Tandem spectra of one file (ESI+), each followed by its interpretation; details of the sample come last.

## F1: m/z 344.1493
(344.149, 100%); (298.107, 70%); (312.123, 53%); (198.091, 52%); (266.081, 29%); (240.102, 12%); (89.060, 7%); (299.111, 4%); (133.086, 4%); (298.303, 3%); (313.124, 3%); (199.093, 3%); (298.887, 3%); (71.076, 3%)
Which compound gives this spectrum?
Ion C19H22NO5+, likely [M+H]+ of C19H21NO5; structure open. tR 191 s.
Peak assignments: m/z 344.149 precursor; m/z 312.123 C18H18NO4+ loss of CH4O; m/z 298.107 C17H16NO4+ loss of C2H6O; m/z 266.081 C16H12NO3+ loss of C3H10O2; m/z 240.102 C15H14NO2+; m/z 198.091 C13H12NO+

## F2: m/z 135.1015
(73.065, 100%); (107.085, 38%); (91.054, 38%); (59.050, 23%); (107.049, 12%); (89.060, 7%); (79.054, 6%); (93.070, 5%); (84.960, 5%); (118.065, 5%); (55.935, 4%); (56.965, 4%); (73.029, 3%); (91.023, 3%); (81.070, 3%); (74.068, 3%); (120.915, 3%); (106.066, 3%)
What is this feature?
Ion C6H15O3+, likely [M+H]+ of C6H14O3; structure open. tR 192 s.
Peak assignments: m/z 89.060 C4H9O2+ loss of C2H6O; m/z 73.065 C4H9O+ loss of C2H6O2; m/z 59.050 C3H7O+ loss of C3H8O2
Chance of each structure for C6H14O3 [M+H]+: 2-(2-Ethoxyethoxy)ethanol, CCOCCOCCO: 0.39; something else: 0.61

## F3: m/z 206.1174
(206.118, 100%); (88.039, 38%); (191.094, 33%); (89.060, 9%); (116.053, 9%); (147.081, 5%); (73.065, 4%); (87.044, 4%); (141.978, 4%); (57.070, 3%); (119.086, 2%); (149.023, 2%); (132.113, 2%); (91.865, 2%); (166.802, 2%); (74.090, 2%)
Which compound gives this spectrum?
The ion is C12H16NO2+. tR 194 s.
Peak assignments: m/z 206.118 precursor; m/z 191.094 C11H13NO2+•; m/z 147.081 C10H11O+ loss of C2H5NO; m/z 119.086 C9H11+ loss of C3H5NO2; m/z 88.039 C3H6NO2+; m/z 87.044 C4H7O2+; m/z 73.065 C4H9O+; m/z 57.070 C4H9+

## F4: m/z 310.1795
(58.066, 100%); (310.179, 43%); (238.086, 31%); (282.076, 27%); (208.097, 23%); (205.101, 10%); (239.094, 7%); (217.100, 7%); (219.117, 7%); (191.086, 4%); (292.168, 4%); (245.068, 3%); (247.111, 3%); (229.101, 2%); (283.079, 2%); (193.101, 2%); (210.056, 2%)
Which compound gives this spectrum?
The ion is C20H24NO2+. tR 196 s.
Peak assignments: m/z 310.179 precursor; m/z 238.086 C15H12NO2+ loss of C5H12; m/z 219.117 C17H15+ loss of C3H9NO2; m/z 217.100 C17H13+ loss of C3H11NO2; m/z 205.101 C16H13+; m/z 58.066 C3H8N+

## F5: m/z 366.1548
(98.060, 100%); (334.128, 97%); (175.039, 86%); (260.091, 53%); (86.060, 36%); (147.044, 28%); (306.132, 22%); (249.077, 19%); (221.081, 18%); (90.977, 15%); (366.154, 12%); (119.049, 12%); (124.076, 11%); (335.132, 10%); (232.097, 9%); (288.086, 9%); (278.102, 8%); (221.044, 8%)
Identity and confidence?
Ion C18H24NO7+, likely [M+H]+ of C18H23NO7; structure open. tR 198 s.
Peak assignments: m/z 366.154 precursor; m/z 334.128 C17H20NO6+ loss of CH4O; m/z 306.132 C16H20NO5+ loss of C2H4O2; m/z 288.086 C15H14NO5+ loss of C3H10O2; m/z 278.102 C14H16NO5+ loss of C4H8O2; m/z 260.091 C14H14NO4+; m/z 249.077 C13H13O5+; m/z 232.097 C13H14NO3+; m/z 221.081 C12H13O4+; m/z 221.044 C11H9O5+; m/z 175.039 C10H7O3+; m/z 147.044 C9H7O2+; m/z 124.076 C7H10NO+; m/z 119.049 C8H7O+; m/z 98.060 C5H8NO+; m/z 86.060 C4H8NO+

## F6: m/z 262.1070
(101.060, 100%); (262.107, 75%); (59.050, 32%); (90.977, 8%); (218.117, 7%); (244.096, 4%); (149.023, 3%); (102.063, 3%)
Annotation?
The ion is C14H16NO4+. Class: Indoles and derivatives. tR 205 s.
Peak assignments: m/z 262.107 precursor; m/z 218.117 C13H16NO2+ loss of CO2; m/z 101.060 C5H9O2+; m/z 59.050 C3H7O+

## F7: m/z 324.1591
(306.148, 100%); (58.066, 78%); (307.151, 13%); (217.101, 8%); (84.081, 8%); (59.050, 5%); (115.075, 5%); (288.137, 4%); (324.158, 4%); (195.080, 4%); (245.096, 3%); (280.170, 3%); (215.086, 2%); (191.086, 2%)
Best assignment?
Ion C20H22NO3+, likely [M+H]+ of C20H21NO3; structure open. tR 206 s.
Peak assignments: m/z 324.158 precursor; m/z 306.148 C20H20NO2+ loss of H2O; m/z 288.137 C20H18NO+ loss of 2 H2O; m/z 217.101 C17H13+; m/z 115.075 C6H11O2+; m/z 84.081 C5H10N+; m/z 59.050 C3H7O+; m/z 58.066 C3H8N+

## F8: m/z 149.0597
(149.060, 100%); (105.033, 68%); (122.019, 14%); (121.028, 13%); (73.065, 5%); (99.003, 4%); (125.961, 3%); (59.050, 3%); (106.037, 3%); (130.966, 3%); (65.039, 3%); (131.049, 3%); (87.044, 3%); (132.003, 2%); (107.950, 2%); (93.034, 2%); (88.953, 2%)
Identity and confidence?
The ion is C9H9O2+. tR 206 s.
Peak assignments: m/z 149.060 precursor; m/z 131.049 C9H7O+ loss of H2O; m/z 121.028 C7H5O2+ loss of C2H4; m/z 105.033 C7H5O+ loss of C2H4O; m/z 65.039 C5H5+ loss of C4H4O2
Chance of each structure: 2-Hydroxyethyl benzoate, O=C(OCCO)c1ccccc1 as [M+H-H2O]+: 0.11; Vinyl benzoate, C=COC(=O)c1ccccc1 as [M+H]+: 0.05; Cinnamic acid, O=C(O)C=Cc1ccccc1 as [M+H]+: 0.04; something else: 0.80

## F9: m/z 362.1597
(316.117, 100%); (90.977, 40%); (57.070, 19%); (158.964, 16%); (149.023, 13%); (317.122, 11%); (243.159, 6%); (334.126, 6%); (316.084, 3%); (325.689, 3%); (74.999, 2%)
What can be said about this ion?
Ion C19H24NO6+, likely [M+H]+ of C19H23NO6; structure open. tR 208 s.
Peak assignments: m/z 334.126 C17H20NO6+ loss of C2H4; m/z 316.117 C17H18NO5+ loss of C2H6O; m/z 149.023 C8H5O3+; m/z 57.070 C4H9+

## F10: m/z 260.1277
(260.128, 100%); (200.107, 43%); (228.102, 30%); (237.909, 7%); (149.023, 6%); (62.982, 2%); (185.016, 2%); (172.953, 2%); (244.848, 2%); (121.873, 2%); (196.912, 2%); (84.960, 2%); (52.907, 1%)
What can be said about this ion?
The ion is C15H18NO3+. tR 213 s.
Peak assignments: m/z 260.128 precursor; m/z 228.102 C14H14NO2+ loss of CH4O; m/z 200.107 C13H14NO+ loss of C2H4O2; m/z 149.023 C8H5O3+

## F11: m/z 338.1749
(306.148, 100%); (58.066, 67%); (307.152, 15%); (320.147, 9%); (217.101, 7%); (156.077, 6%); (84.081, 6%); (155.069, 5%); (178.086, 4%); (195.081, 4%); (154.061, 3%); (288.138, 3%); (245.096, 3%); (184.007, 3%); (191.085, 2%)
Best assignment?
Ion C21H24NO3+, likely [M+H]+ of C21H23NO3; structure open. tR 217 s.
Peak assignments: m/z 306.148 C20H20NO2+ loss of CH4O; m/z 217.101 C17H13+; m/z 84.081 C5H10N+; m/z 58.066 C3H8N+

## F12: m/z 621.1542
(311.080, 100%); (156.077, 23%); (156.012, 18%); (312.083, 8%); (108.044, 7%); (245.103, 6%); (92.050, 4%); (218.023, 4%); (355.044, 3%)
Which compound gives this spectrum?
The ion is C24H29N8O8S2+. tR 220 s.
Peak assignments: m/z 156.077 C6H10N3O2+; m/z 156.012 C6H6NO2S+; m/z 108.044 C6H6NO+

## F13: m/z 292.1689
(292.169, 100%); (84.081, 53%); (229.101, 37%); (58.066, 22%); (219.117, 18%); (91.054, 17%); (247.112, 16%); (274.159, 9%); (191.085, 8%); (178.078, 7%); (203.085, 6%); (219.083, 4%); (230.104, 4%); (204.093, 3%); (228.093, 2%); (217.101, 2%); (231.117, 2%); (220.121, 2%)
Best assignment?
Ion C20H22NO+, likely [M+H]+ of C20H21NO; structure open. tR 223 s.
Peak assignments: m/z 292.169 precursor; m/z 274.159 C20H20N+ loss of H2O; m/z 247.112 C18H15O+ loss of C2H7N; m/z 231.117 C18H15+ loss of C2H7NO; m/z 229.101 C18H13+ loss of C2H9NO; m/z 219.117 C17H15+ loss of C3H7NO; m/z 217.101 C17H13+ loss of C3H9NO; m/z 203.085 C16H11+ loss of C4H11NO; m/z 191.085 C15H11+; m/z 178.078 C14H10+•; m/z 91.054 C7H7+; m/z 84.081 C5H10N+; m/z 58.066 C3H8N+
Chance of each structure for C20H21NO [M+H]+: CN(C)CCC=C1c2ccccc2C2OC2c2ccccc21: 0.24; CN(C)CCC=C1c2ccccc2CC(=O)c2ccccc21 (in silico): 0.14; something else: 0.62

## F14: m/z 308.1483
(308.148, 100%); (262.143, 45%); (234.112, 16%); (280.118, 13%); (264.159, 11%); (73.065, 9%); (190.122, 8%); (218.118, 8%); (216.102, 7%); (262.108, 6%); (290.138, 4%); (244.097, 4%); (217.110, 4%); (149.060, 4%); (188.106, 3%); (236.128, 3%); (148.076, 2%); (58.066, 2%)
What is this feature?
The ion is C16H22NO5+. tR 223 s.
Peak assignments: m/z 308.148 precursor; m/z 290.138 C16H20NO4+ loss of H2O; m/z 280.118 C14H18NO5+ loss of C2H4; m/z 264.159 C15H22NO3+ loss of CO2; m/z 262.143 C15H20NO3+ loss of CH2O2; m/z 262.108 C14H16NO4+ loss of C2H6O; m/z 244.097 C14H14NO3+ loss of C2H8O2; m/z 236.128 C13H18NO3+ loss of C3H4O2; m/z 234.112 C13H16NO3+ loss of C3H6O2; m/z 218.118 C13H16NO2+ loss of C3H6O3; m/z 216.102 C13H14NO2+ loss of C3H8O3; m/z 190.122 C12H16NO+; m/z 188.106 C12H14NO+; m/z 149.060 C9H9O2+; m/z 73.065 C4H9O+

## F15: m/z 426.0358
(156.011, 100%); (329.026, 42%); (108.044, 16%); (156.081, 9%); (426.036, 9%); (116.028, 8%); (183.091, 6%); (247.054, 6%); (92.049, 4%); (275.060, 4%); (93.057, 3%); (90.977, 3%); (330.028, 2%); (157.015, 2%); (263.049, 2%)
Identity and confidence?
Ion C15H16N5O4S3+, likely [M+H]+ of C15H15N5O4S3; structure open. tR 225 s.
Peak assignments: m/z 426.036 precursor; m/z 329.026 C10H11N5O4S2+•; m/z 247.054 C12H11N2O2S+; m/z 156.081 C11H10N+; m/z 156.011 C6H6NO2S+; m/z 116.028 C3H6N3S+; m/z 108.044 C6H6NO+; m/z 92.049 C6H6N+
Chance of each structure for C15H15N5O4S3 [M+H]+: Cc1nnc(NS(=O)(=O)c2ccc(NS(=O)(=O)c3ccc(N)cc3)cc2)s1 (in silico): 0.22; something else: 0.78

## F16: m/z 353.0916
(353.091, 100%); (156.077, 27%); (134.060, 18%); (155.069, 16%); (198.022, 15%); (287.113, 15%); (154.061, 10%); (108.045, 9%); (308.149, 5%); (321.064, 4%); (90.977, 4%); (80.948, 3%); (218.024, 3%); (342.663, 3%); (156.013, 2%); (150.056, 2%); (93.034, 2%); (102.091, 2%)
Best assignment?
N4-Acetylsulfadimethoxine, C14H16N4O5S, [M+H]+, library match (level 2). SMILES c1c(OC)nc(NS(=O)(=O)c2ccc(NC(C)=O)cc2)nc1OC A positional isomer or stereoisomer could give the same spectrum. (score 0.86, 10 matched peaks). tR 225 s.
Peak assignments: m/z 353.091 precursor; m/z 321.064 C13H13N4O4S+ loss of CH4O; m/z 287.113 C14H15N4O3+ loss of H2O2S; m/z 218.024 C6H8N3O4S+ (piece *S(=O)(=O)Nc1nc(OC)cc(OC)n1); m/z 198.022 C8H8NO3S+ (piece *S(=O)(=O)c1ccc(NC(C)=O)cc1); m/z 156.077 C6H10N3O2+ (piece *Nc1nc(OC)cc(OC)n1); m/z 155.069 C6H9N3O2+•; m/z 154.061 C6H8N3O2+ (piece *Nc1nc(OC)cc(OC)n1); m/z 150.056 C8H8NO2+; m/z 134.060 C8H8NO+ (piece *c1ccc(NC(C)=O)cc1); m/z 108.045 C6H6NO+

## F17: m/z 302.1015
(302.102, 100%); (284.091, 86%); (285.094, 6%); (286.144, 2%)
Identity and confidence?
Ion C16H16NO5+, likely [M+H]+ of C16H15NO5; structure open. tR 231 s.
Peak assignments: m/z 302.102 precursor; m/z 284.091 C16H14NO4+ loss of H2O

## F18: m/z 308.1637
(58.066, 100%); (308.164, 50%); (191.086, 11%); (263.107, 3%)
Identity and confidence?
The ion is C20H22NO2+. tR 234 s.
Peak assignments: m/z 308.164 precursor; m/z 191.086 C15H11+; m/z 58.066 C3H8N+

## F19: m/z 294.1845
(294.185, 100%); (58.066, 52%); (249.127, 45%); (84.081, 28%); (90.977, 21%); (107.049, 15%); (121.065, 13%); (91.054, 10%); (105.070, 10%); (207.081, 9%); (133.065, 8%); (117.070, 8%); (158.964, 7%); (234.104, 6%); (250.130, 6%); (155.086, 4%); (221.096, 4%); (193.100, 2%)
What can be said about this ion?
Ion C20H24NO+, likely [M+H]+ of C20H23NO; structure open. Class: Dibenzocycloheptenes. tR 234 s.
Peak assignments: m/z 294.185 precursor; m/z 249.127 C18H17O+ loss of C2H7N; m/z 234.104 C17H14O+•; m/z 221.096 C16H13O+ loss of C4H11N; m/z 207.081 C15H11O+ loss of C5H13N; m/z 155.086 C12H11+; m/z 133.065 C9H9O+; m/z 121.065 C8H9O+; m/z 117.070 C9H9+; m/z 107.049 C7H7O+; m/z 105.070 C8H9+; m/z 91.054 C7H7+; m/z 84.081 C5H10N+; m/z 58.066 C3H8N+
Chance of each structure for C20H23NO [M+H]+: CN(C)CCC=C1c2ccccc2CCc2cc(O)ccc21: 0.22; CN(C)CCC=C1c2ccccc2CCc2ccc(O)cc21: 0.10; CN(C)CCC=C1c2ccccc2CCc2c(O)cccc21 (in silico): 0.03; something else: 0.65

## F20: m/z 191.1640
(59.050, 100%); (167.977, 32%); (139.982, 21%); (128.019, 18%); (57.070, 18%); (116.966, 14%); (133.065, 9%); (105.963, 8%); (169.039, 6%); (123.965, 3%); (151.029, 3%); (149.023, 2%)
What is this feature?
Ion C10H23O3+, likely [M+H]+ of C10H22O3; structure open. tR 239 s.
Peak assignments: m/z 59.050 C3H7O+; m/z 57.070 C4H9+
Chance of each structure for C10H22O3 [M+H]+: 1-(1-butoxypropan-2-yloxy)propan-2-ol, CCCCOCC(C)OCC(C)O: 0.21; 3-(3-butoxypropoxy)propan-1-ol, CCCCOCCCOCCCO (in silico): 0.05; 2-(2-butoxypropoxy)propan-1-ol, CCCCOC(C)COC(C)CO: 0.04; something else: 0.70

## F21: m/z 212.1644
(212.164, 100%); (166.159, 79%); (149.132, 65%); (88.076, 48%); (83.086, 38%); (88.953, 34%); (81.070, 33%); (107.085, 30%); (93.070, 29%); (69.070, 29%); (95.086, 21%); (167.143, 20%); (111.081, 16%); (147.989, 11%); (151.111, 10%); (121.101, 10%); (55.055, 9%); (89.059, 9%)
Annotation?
The ion is C12H22NO2+. tR 240 s.
Peak assignments: m/z 212.164 precursor; m/z 167.143 C11H19O+ loss of CH3NO; m/z 166.159 C11H20N+ loss of CH2O2; m/z 151.111 C10H15O+ loss of C2H7NO; m/z 149.132 C11H17+ loss of CH5NO2; m/z 121.101 C9H13+ loss of C3H9NO2; m/z 111.081 C7H11O+; m/z 107.085 C8H11+; m/z 95.086 C7H11+; m/z 93.070 C7H9+; m/z 88.076 C4H10NO+; m/z 83.086 C6H11+; m/z 81.070 C6H9+; m/z 69.070 C5H9+; m/z 55.055 C4H7+

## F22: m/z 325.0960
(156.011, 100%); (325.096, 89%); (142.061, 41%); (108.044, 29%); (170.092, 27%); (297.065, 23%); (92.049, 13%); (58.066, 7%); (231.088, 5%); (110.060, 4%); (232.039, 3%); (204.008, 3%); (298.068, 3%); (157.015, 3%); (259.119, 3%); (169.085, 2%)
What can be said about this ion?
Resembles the [M+H]+ spectrum of sulfacytine (CCn1ccc(NS(=O)(=O)c2ccc(N)cc2)nc1=O, m/z 295.0859); the precursor differs by +CH2O. That gives C13H16N4O4S ([M+H]+). The formula is firmer than the structure. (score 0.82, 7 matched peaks). tR 245 s.
Peak assignments: m/z 325.096 precursor; m/z 170.092 C7H12N3O2+; m/z 156.011 C6H6NO2S+; m/z 142.061 C5H8N3O2+; m/z 110.060 C6H8NO+; m/z 108.044 C6H6NO+; m/z 92.049 C6H6N+

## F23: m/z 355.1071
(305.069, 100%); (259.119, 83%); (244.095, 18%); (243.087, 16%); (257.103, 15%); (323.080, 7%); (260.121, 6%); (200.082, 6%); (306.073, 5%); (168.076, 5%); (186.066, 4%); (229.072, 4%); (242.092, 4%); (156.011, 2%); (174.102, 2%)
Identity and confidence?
Ion C14H19N4O5S+, likely [M+H]+ of C14H18N4O5S; structure open. tR 247 s.
Peak assignments: m/z 323.080 C13H15N4O4S+ loss of CH4O; m/z 305.069 C13H13N4O3S+ loss of CH6O2; m/z 259.119 C13H15N4O2+ loss of CH4O3S; m/z 257.103 C13H13N4O2+ loss of CH6O3S; m/z 244.095 C12H12N4O2+•; m/z 243.087 C12H11N4O2+; m/z 229.072 C11H9N4O2+; m/z 200.082 C11H10N3O+; m/z 186.066 C10H8N3O+; m/z 168.076 C7H10N3O2+

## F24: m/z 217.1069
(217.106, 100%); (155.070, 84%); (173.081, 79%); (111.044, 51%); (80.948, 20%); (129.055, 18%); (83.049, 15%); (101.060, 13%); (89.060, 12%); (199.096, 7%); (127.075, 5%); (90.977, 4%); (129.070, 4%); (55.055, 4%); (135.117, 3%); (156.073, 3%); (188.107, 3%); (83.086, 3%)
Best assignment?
The ion is C10H17O5+. tR 248 s.
Peak assignments: m/z 217.106 precursor; m/z 199.096 C10H15O4+ loss of H2O; m/z 173.081 C8H13O4+ loss of C2H4O; m/z 155.070 C8H11O3+ loss of C2H6O2; m/z 129.055 C6H9O3+ loss of C4H8O2; m/z 127.075 C7H11O2+ loss of C3H6O3; m/z 111.044 C6H7O2+; m/z 101.060 C5H9O2+; m/z 89.060 C4H9O2+; m/z 83.049 C5H7O+; m/z 55.055 C4H7+

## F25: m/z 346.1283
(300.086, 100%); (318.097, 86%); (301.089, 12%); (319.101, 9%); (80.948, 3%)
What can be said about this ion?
Ion C18H20NO6+, likely [M+H]+ of C18H19NO6; structure open. tR 249 s.
Peak assignments: m/z 318.097 C16H16NO6+ loss of C2H4; m/z 300.086 C16H14NO5+ loss of C2H6O

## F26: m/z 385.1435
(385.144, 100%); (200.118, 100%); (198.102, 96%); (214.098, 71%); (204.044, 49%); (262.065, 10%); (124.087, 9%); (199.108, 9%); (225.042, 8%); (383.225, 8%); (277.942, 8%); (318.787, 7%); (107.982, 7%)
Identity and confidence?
Ion C18H21N6O2S+, likely [M+H]+ of C18H20N6O2S; structure open. tR 251 s.
Peak assignments: m/z 385.144 precursor; m/z 262.065 C12H12N3O2S+; m/z 214.098 C12H12N3O+; m/z 200.118 C12H14N3+; m/z 124.087 C6H10N3+
Chance of each structure for C18H20N6O2S [M+H]+: Cc1cc(C)nc(Nc2ccc(S(=O)(=O)Nc3nc(C)cc(C)n3)cc2)n1 (in silico): 0.23; something else: 0.77

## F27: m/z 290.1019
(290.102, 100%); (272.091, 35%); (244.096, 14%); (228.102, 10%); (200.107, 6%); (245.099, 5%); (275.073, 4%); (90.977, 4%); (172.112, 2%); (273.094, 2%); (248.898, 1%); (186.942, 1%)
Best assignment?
Best ion formula, uncertain: C15H16NO5+. Another ion of the same compound would help confirm this. tR 253 s.
Peak assignments: m/z 290.102 precursor; m/z 272.091 C15H14NO4+ loss of H2O; m/z 244.096 C14H14NO3+ loss of CH2O2; m/z 228.102 C14H14NO2+ loss of CH2O3; m/z 200.107 C13H14NO+ loss of C2H2O4; m/z 172.112 C12H14N+

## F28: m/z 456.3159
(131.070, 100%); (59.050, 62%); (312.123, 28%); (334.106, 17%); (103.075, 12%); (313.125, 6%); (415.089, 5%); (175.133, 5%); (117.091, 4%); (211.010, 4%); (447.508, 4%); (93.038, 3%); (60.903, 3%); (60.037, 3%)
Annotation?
Ion C21H46NO9+, likely [M+NH4]+ of C21H42O9; structure open. tR 256 s.
Peak assignments: m/z 175.133 C9H19O3+; m/z 131.070 C6H11O3+; m/z 117.091 C6H13O2+; m/z 103.075 C5H11O2+; m/z 59.050 C3H7O+
Chance of each structure for C21H42O9 [M+NH4]+: CC(O)COC(C)COC(C)COC(C)COC(C)COC(C)COC(C)C(=O)O (in silico): 0.15; CC(O)COC(C)COC(C)COC(C)COC(C)COC(C)COCCC(=O)O: 0.05; something else: 0.80

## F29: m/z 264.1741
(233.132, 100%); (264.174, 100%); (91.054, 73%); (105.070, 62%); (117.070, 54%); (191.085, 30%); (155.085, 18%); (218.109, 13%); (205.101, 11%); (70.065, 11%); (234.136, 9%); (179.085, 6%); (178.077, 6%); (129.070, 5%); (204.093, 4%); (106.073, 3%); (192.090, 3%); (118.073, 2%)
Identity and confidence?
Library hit: Nortriptyline; C19H21N; [M+H]+; CNCCC=C1c2ccccc2CCc2ccccc21. tR 257 s.
Peak assignments: m/z 264.174 precursor; m/z 233.132 C18H17+ loss of CH5N; m/z 218.109 C17H14+•; m/z 205.101 C16H13+ (piece *C=C1c2ccccc2CCc2ccccc21); m/z 191.085 C15H11+ loss of C4H11N; m/z 179.085 C14H11+ loss of C5H11N; m/z 155.085 C12H11+; m/z 129.070 C10H9+; m/z 117.070 C9H9+; m/z 105.070 C8H9+; m/z 91.054 C7H7+ benzyl/tropylium; m/z 70.065 C4H8N+

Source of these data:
Instrument: Q Exactive
Preparation in this study: Fecal samples (200 mg in 1 ml) extracted and analysed by C18 reversed-phase UHPLC on a Thermo Q Exactive in positive mode.
Material: standard mix
Method: C18 RP UHPLC positive, Q Exactive
Run type: standard
Title: Neurogerm Core buffer-stored samples.
Tags: GNPS, Metabolomics, Stool, Feces, Buffered, Optimization
